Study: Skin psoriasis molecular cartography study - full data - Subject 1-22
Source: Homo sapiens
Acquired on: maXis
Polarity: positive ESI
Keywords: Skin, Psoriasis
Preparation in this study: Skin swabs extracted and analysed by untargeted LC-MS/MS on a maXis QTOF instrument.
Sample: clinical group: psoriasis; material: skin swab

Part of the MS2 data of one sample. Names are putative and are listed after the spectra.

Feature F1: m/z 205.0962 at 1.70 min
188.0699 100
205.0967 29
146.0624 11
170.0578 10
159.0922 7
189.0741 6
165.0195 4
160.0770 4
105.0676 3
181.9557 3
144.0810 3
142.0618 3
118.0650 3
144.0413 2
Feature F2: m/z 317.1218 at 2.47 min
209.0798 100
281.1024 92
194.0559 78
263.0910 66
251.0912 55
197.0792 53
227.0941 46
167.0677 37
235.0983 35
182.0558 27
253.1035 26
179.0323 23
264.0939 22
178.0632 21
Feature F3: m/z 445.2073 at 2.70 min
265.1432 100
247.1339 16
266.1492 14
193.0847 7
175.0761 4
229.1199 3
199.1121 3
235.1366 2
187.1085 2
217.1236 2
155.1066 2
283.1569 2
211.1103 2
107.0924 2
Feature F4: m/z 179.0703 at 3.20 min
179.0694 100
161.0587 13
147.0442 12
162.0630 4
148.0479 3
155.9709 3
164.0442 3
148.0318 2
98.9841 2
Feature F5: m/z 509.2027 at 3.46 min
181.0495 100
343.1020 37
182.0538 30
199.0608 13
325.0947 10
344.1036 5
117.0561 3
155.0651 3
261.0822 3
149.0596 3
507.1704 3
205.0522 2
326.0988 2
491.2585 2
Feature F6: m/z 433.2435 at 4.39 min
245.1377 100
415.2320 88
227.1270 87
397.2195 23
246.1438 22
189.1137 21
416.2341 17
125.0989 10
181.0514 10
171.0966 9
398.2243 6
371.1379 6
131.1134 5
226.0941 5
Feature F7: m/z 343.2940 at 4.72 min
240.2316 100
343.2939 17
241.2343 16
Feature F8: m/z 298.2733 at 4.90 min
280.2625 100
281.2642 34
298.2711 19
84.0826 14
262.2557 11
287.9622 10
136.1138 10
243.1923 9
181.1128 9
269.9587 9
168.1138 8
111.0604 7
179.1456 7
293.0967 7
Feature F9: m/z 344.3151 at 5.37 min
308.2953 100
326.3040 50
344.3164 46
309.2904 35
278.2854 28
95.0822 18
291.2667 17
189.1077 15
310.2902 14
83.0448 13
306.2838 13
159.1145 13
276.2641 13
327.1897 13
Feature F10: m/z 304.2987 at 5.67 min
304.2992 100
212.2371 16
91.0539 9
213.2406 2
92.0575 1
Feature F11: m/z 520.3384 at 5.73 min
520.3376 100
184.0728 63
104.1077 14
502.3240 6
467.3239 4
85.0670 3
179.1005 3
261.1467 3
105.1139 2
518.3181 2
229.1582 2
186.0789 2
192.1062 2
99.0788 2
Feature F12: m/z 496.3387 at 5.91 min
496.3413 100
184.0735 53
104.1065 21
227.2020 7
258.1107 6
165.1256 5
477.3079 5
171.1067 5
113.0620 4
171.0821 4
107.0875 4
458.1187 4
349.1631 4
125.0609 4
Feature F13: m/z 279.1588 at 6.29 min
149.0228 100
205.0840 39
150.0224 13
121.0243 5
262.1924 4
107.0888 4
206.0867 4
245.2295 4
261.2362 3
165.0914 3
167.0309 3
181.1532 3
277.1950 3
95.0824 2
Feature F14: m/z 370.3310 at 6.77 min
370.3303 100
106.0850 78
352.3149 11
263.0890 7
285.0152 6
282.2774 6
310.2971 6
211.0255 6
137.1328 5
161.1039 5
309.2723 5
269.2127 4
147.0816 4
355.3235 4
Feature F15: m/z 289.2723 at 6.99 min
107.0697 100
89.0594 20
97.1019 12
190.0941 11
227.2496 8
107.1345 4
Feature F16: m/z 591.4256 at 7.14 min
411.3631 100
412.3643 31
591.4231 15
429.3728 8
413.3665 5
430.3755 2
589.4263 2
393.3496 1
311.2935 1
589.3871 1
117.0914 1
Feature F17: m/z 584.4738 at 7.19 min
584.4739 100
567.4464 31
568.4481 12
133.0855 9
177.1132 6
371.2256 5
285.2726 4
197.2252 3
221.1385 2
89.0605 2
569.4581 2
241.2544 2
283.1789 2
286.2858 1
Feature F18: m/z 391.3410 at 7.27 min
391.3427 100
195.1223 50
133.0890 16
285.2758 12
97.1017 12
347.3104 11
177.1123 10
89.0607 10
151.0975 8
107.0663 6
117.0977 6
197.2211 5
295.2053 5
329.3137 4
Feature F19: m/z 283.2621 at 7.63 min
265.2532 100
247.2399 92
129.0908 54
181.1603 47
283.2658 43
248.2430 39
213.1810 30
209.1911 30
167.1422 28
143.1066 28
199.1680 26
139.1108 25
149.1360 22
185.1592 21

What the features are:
F1 (205.0962): Level 2: Tryptophan | C11H12N2O2 | [M+H]+ | NC(Cc1c[nH]c2ccccc12)C(=O)O The spectrum does not separate it from O=C(O)CNCc1c[nH]c2ccccc12.
Peaks:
  205.0967 = C11H13N2O2+ precursor
  188.0699 = C11H10NO2+
  159.0922 = C10H11N2+
  144.0810 = C10H10N+
  118.0650 = C8H8N+
F2 (317.1218): Composition C14H21O8+; not identified further. May be an in-source fragment.
Peaks:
  281.1024 = C14H17O6+
  263.0910 = C14H15O5+
  251.0912 = C13H15O5+
  209.0798 = C11H13O4+
  197.0792 = C10H13O4+
  194.0559 = C10H10O4+•
  182.0558 = C9H10O4+•
  178.0632 = C10H10O3+•
F3 (445.2073): C21H32O10, [M+H]+: CC(C=CC1(O)C2(C)COC1(C)CC(OC1OC(CO)C(O)C(O)C1O)C2)=CC(=O)O or an isomer (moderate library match).
Peaks:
  265.1432 = C15H21O4+
  247.1339 = C15H19O3+
  211.1103 = C15H15O+
  199.1121 = C14H15O+
  193.0847 = C11H13O3+
  155.1066 = C9H15O2+
F4 (179.0703): Ion C10H11O3+, likely [M+H]+ of C10H10O3; structure open.
Peaks:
  179.0694 = C10H11O3+ precursor
  161.0587 = C10H9O2+
  147.0442 = C9H7O2+
Possible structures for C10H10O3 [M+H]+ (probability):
  0.30 Coniferyl aldehyde, COc1cc(C=CC=O)ccc1O
  0.06 3-(3-hydroxy-4-methoxyphenyl)prop-2-enal, COc1ccc(C=CC=O)cc1O
  0.05 3-(2-hydroxy-3-methoxyphenyl)prop-2-enal, COc1cccc(C=CC=O)c1O
  0.59 something else
F5 (509.2027): Ion C25H33O11+, likely [M+H]+ of C25H32O11; structure open. Class: Tannins.
Peaks:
  343.1020 = C15H19O9+
  199.0608 = C9H11O5+
  181.0495 = C9H9O4+
F6 (433.2435): Best ion formula, uncertain: C21H37O9+.
Peaks:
  415.2320 = C21H35O8+
  397.2195 = C21H33O7+
  245.1377 = C12H21O5+
  227.1270 = C12H19O4+
F7 (343.2940): Composition C19H39N2O3+; not identified further.
Peaks:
  343.2939 = C19H39N2O3+ precursor
  240.2316 = C15H30NO+
F8 (298.2733): Ion C18H36NO2+, likely [M+H]+ of C18H35NO2; structure open.
Peaks:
  298.2711 = C18H36NO2+ precursor
  280.2625 = C18H34NO+
F9 (344.3151): Composition C20H42NO3+; not identified further.
Peaks:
  344.3164 = C20H42NO3+ precursor
  326.3040 = C20H40NO2+
  308.2953 = C20H38NO+
  291.2667 = C20H35O+
  278.2854 = C19H36N+
F10 (304.2987): Benzododecinium, CCCCCCCCCCCC[N+](C)(C)Cc1ccccc1 or a close isomer (C21H38N, [M]+).
Peaks:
  304.2992 = C21H38N+ precursor
  212.2371 = C14H30N+
  91.0539 = C7H7+
Possible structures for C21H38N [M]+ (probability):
  0.97 Benzododecinium, CCCCCCCCCCCC[N+](C)(C)Cc1ccccc1
  0.03 something else
F11 (520.3384): lysophosphatidylcholine; LPC 18:2; C26H50NO7P; [M+H]+.
Peaks:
  520.3376 = C26H51NO7P+ precursor
  261.1467 = C16H21O3+
  184.0728 = C5H15NO4P+
  104.1077 = C5H14NO+
F12 (496.3387): lysophosphatidylcholine; LPC 16:0; C24H50NO7P; [M+H]+. Branching and the place of the chain on the backbone are not determined.
Peaks:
  496.3413 = C24H51NO7P+ precursor
  184.0735 = C5H15NO4P+
  104.1065 = C5H14NO+
F13 (279.1588): Ion C16H23O4+, likely [M+H]+ of C16H22O4; structure open.
Peaks:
  205.0840 = C12H13O3+
  149.0228 = C8H5O3+
Possible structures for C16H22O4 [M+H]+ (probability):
  0.11 Dibutyl phthalate, CCCCOC(=O)c1ccccc1C(=O)OCCCC
  0.89 something else
F14 (370.3310): Composition C22H44NO3+; not identified further.
Peaks:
  370.3303 = C22H44NO3+ precursor
  282.2774 = C18H36NO+
  269.2127 = C16H29O3+
  137.1328 = C10H17+
  106.0850 = C4H12NO2+
F15 (289.2723): Ion C17H37O3+, likely [M+H]+ of C17H36O3; structure open.
Peaks:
  107.0697 = C4H11O3+
  97.1019 = C7H13+
Possible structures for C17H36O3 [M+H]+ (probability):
  0.23 2-(2-tridecoxyethoxy)ethanol, CCCCCCCCCCCCCOCCOCCO
  0.77 something else
F16 (591.4256): Ion C35H59O7+, likely [M+H]+ of C35H58O7; structure open.
Peaks:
  591.4231 = C35H59O7+ precursor
  429.3728 = C29H49O2+
  411.3631 = C29H47O+
Possible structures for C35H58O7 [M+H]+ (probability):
  0.47 CCC(CCC(C)C1CCC2C3C(=O)C=C4CC(OC5OC(CO)C(O)C(O)C5O)CCC4(C)C3CCC12C)C(C)C
  0.53 something else
F17 (584.4738): Ion C30H66NO9+, likely [M+NH4]+ of C30H62O9; structure open. Class: Organooxygen compounds.
Peaks:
  584.4739 = C30H66NO9+ precursor
  567.4464 = C30H63O9+
  371.2256 = C16H35O9+
  221.1385 = C10H21O5+
  197.2252 = C14H29+
  177.1132 = C8H17O4+
  133.0855 = C6H13O3+
  89.0605 = C4H9O2+
Possible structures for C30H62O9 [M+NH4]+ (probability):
  0.51 CCCCCCCCCCCCCCOCCOCCOCCOCCOCCOCCOCCOCCO
  0.49 something else
F18 (391.3410): Ion C22H47O5+, likely [M+H]+ of C22H46O5; structure open. Class: Organooxygen compounds.
Peaks:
  391.3427 = C22H47O5+ precursor
  195.1223 = C8H19O5+
  97.1017 = C7H13+
Possible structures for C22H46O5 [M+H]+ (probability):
  0.32 2-[2-[2-(2-tetradecoxyethoxy)ethoxy]ethoxy]ethanol, CCCCCCCCCCCCCCOCCOCCOCCOCCO
  0.10 2-[2-[2-(2-tetradecan-6-yloxyethoxy)ethoxy]ethoxy]ethanol, CCCCCCCCC(CCCCC)OCCOCCOCCOCCO
  0.08 2-[2-[2-(2-tetradecan-7-yloxyethoxy)ethoxy]ethoxy]ethanol, CCCCCCCC(CCCCCC)OCCOCCOCCOCCO
  0.05 1-[2-[2-[2-(2-hexoxyethoxy)ethoxy]ethoxy]ethoxy]octane, CCCCCCCCOCCOCCOCCOCCOCCCCCC
  0.04 2-[2-[2-(2-tetradecan-4-yloxyethoxy)ethoxy]ethoxy]ethanol, CCCCCCCCCCC(CCC)OCCOCCOCCOCCO
  0.41 something else
F19 (283.2621): Composition C18H35O2+; not identified further.
Peaks:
  283.2658 = C18H35O2+ precursor
  265.2532 = C18H33O+
  247.2399 = C18H31+
  209.1911 = C14H25O+
  199.1680 = C12H23O2+
  167.1422 = C11H19O+
  143.1066 = C8H15O2+
  139.1108 = C9H15O+
  129.0908 = C7H13O2+
